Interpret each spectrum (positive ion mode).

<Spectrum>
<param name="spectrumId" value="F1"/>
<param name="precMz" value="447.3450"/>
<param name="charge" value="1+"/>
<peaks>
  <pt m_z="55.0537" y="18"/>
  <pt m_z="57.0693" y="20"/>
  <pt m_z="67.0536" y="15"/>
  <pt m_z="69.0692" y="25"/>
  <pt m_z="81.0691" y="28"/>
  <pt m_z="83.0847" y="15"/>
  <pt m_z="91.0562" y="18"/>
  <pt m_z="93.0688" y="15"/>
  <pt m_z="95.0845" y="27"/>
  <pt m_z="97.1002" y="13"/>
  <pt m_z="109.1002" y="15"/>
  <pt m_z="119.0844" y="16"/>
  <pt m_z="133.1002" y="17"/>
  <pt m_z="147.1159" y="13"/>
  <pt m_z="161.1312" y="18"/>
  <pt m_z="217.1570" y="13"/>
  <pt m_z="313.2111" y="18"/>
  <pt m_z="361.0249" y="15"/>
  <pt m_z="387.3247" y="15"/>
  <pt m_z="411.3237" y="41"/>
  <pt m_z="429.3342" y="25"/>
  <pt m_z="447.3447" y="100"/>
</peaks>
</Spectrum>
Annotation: The ion is C28H47O4+. Eluted at 827 s.
Assigned peaks: 447.3447 C28H47O4+ (precursor); 429.3342 C28H45O3+ loss of H2O; 411.3237 C28H43O2+ loss of 2 H2O; 217.1570 C15H21O+; 161.1312 C12H17+; 147.1159 C11H15+; 133.1002 C10H13+; 119.0844 C9H11+; 109.1002 C8H13+; 97.1002 C7H13+; 95.0845 C7H11+; 93.0688 C7H9+; 83.0847 C6H11+; 81.0691 C6H9+; 69.0692 C5H9+; 67.0536 C5H7+; 57.0693 C4H9+; 55.0537 C4H7+

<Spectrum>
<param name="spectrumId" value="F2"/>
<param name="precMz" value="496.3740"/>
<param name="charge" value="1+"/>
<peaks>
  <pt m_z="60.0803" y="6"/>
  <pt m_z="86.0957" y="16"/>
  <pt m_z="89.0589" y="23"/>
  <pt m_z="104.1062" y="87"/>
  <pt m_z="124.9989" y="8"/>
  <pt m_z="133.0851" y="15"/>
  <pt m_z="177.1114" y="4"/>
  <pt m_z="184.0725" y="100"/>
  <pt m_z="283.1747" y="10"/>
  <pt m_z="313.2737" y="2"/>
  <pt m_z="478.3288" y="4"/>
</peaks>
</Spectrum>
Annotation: Ion C25H55NO6P+, likely [M+H]+ of C25H54NO6P; structure open. Likely class: Glycerophospholipids. Eluted at 826 s.
Assigned peaks: 184.0725 C5H15NO4P+; 124.9989 C2H6O4P+; 104.1062 C5H14NO+; 86.0957 C5H12N+; 60.0803 C3H10N+
Chance of each structure for C25H54NO6P [M+H]+: 0.10 1-O-Hexadecyl-2-O-methyl-rac-glycero-3-phosphocholine, CCCCCCCCCCCCCCCCOCC(COP(=O)([O-])OCC[N+](C)(C)C)OC; 0.06 1-O-hexadecyl-2-C-methyl-3-phosphatidylcholine, CCCCCCCCCCCCCCCCOCC(C)(O)COP(=O)([O-])OCC[N+](C)(C)C; 0.84 not listed

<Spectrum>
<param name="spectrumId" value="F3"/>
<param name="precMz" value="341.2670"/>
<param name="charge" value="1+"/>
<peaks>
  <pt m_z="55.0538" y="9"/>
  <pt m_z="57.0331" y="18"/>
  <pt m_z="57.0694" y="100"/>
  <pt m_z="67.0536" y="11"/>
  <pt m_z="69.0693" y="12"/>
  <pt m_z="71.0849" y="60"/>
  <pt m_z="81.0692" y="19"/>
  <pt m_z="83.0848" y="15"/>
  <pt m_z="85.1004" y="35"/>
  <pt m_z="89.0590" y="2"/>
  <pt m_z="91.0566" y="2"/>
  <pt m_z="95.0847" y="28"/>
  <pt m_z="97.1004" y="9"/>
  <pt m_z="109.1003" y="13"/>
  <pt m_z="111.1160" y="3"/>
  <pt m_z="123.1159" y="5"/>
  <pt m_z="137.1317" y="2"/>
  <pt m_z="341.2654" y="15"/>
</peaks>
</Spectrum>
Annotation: C20H37O4+ fits the precursor and fragments; [M+H]+ of C20H36O4. Structure not assigned. Eluted at 818 s.
Assigned peaks: 341.2654 C20H37O4+ (precursor); 123.1159 C9H15+; 109.1003 C8H13+; 97.1004 C7H13+; 95.0847 C7H11+; 85.1004 C6H13+; 83.0848 C6H11+; 81.0692 C6H9+; 71.0849 C5H11+; 69.0693 C5H9+; 67.0536 C5H7+; 57.0694 C4H9+; 57.0331 C3H5O+; 55.0538 C4H7+

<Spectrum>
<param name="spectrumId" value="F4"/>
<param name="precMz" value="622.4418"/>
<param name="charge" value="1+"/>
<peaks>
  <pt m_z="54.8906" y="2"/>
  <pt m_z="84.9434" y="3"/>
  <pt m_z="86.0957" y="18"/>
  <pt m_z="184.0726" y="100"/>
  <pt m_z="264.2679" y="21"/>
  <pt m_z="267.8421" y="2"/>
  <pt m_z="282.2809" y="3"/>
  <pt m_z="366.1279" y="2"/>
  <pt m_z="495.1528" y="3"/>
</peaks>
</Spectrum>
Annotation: phosphatidylcholine; PC 24:0; C32H64NO8P; [M+H]+. Only the total of carbons and double bonds is known. Eluted at 858 s.
Assigned peaks: 184.0726 C5H15NO4P+; 86.0957 C5H12N+

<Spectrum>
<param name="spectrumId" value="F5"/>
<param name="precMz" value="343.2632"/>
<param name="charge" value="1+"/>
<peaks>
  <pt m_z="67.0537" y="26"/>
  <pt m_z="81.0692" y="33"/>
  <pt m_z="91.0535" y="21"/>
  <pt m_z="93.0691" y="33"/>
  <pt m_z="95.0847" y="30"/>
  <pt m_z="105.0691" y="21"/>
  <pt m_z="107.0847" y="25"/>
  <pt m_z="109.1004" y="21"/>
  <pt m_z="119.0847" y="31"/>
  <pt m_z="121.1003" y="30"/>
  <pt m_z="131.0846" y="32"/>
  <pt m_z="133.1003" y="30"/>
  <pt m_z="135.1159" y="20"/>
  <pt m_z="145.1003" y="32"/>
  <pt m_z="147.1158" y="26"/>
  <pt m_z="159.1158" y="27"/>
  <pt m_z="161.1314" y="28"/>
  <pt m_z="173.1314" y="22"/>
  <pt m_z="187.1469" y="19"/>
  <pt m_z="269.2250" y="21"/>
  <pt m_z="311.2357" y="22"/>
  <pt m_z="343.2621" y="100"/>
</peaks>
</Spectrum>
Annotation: The ion is C23H35O2+. Likely class: Fatty Acyls. Eluted at 864 s.
Assigned peaks: 343.2621 C23H35O2+ (precursor); 311.2357 C22H31O+ loss of CH4O; 269.2250 C20H29+ loss of C3H6O2; 187.1469 C14H19+ loss of C9H16O2; 173.1314 C13H17+ loss of C10H18O2; 161.1314 C12H17+ loss of C11H18O2; 159.1158 C12H15+ loss of C11H20O2; 147.1158 C11H15+ loss of C12H20O2; 145.1003 C11H13+ loss of C12H22O2; 135.1159 C10H15+; 133.1003 C10H13+; 131.0846 C10H11+; 121.1003 C9H13+; 119.0847 C9H11+; 109.1004 C8H13+; 107.0847 C8H11+; 105.0691 C8H9+; 95.0847 C7H11+; 93.0691 C7H9+; 91.0535 C7H7+; 81.0692 C6H9+; 67.0537 C5H7+

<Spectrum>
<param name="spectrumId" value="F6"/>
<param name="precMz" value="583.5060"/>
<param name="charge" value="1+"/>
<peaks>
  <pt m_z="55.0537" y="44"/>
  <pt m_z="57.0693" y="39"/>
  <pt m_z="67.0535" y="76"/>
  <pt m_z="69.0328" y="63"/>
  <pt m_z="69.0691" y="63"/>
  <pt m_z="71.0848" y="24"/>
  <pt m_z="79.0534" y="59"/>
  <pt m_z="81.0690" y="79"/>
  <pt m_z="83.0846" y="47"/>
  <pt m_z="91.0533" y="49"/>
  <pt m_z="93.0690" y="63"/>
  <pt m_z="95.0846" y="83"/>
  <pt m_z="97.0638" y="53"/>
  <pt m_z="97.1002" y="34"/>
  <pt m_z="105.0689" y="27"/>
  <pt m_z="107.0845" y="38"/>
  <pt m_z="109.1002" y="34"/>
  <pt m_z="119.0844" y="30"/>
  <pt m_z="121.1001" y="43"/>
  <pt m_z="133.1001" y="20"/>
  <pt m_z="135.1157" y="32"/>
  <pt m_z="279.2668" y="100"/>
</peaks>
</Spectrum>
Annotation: Best ion formula, uncertain: C39H67O3+. This ion alone may not settle the call. Eluted at 837 s.
Assigned peaks: 279.2668 C19H35O+; 135.1157 C10H15+; 133.1001 C10H13+; 121.1001 C9H13+; 119.0844 C9H11+; 109.1002 C8H13+; 107.0845 C8H11+; 105.0689 C8H9+; 97.1002 C7H13+; 97.0638 C6H9O+; 95.0846 C7H11+; 93.0690 C7H9+; 91.0533 C7H7+; 83.0846 C6H11+; 81.0690 C6H9+; 79.0534 C6H7+; 71.0848 C5H11+; 69.0691 C5H9+; 69.0328 C4H5O+; 67.0535 C5H7+; 57.0693 C4H9+; 55.0537 C4H7+

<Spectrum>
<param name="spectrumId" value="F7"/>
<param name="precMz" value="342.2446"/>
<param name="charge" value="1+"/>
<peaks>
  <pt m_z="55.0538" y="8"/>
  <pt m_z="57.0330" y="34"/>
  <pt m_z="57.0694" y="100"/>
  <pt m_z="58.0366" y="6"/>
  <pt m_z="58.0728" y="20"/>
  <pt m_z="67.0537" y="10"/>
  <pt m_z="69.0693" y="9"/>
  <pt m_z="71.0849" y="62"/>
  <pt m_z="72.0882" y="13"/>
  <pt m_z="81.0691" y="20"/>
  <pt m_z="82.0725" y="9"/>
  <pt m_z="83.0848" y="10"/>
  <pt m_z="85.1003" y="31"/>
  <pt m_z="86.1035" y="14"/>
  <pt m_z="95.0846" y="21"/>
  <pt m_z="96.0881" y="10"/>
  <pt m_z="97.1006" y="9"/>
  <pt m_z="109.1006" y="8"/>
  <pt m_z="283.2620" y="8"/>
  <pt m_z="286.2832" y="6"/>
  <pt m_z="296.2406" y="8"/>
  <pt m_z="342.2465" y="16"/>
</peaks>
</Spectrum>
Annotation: Formula C19H35NO2S ([M+H]+), rings plus double bonds: 3. No structure assigned. Eluted at 854 s.
Assigned peaks: 342.2465 C19H36NO2S+ (precursor); 283.2620 C18H35O2+ loss of CHNS; 109.1006 C8H13+; 97.1006 C7H13+; 95.0846 C7H11+; 85.1003 C6H13+; 83.0848 C6H11+; 81.0691 C6H9+; 71.0849 C5H11+; 69.0693 C5H9+; 67.0537 C5H7+; 57.0694 C4H9+; 57.0330 C3H5O+; 55.0538 C4H7+

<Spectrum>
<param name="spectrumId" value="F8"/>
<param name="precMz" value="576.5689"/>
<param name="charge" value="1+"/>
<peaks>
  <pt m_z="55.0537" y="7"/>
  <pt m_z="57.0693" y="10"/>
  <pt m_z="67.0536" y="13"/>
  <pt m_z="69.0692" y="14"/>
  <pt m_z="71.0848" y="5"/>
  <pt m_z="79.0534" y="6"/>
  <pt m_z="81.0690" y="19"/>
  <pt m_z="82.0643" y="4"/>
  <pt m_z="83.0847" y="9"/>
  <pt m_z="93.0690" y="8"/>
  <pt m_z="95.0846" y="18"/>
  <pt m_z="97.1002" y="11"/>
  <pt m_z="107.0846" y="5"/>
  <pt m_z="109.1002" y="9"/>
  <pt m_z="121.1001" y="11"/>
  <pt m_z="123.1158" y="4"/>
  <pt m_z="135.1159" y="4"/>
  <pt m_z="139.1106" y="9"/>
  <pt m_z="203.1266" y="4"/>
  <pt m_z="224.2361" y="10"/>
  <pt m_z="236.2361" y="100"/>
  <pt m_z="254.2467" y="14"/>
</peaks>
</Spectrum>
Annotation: The ion is C38H74NO2+. Eluted at 854 s.
Assigned peaks: 254.2467 C16H32NO+; 236.2361 C16H30N+; 224.2361 C15H30N+; 139.1106 C9H15O+; 135.1159 C10H15+; 123.1158 C9H15+; 121.1001 C9H13+; 109.1002 C8H13+; 107.0846 C8H11+; 97.1002 C7H13+; 95.0846 C7H11+; 93.0690 C7H9+; 83.0847 C6H11+; 82.0643 C5H8N+; 81.0690 C6H9+; 79.0534 C6H7+; 71.0848 C5H11+; 69.0692 C5H9+; 67.0536 C5H7+; 57.0693 C4H9+; 55.0537 C4H7+

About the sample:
Organism: Homo sapiens
MS platform: Orbitrap Fusion Lumos
Study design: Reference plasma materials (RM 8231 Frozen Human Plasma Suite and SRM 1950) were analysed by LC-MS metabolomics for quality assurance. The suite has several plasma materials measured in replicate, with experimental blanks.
This injection: method: C18 HSS T3, positive mode; extract: cold ethanol protein precipitation; group: suite 1 material A; material: plasma (NIST RM 8231 suite)
Project: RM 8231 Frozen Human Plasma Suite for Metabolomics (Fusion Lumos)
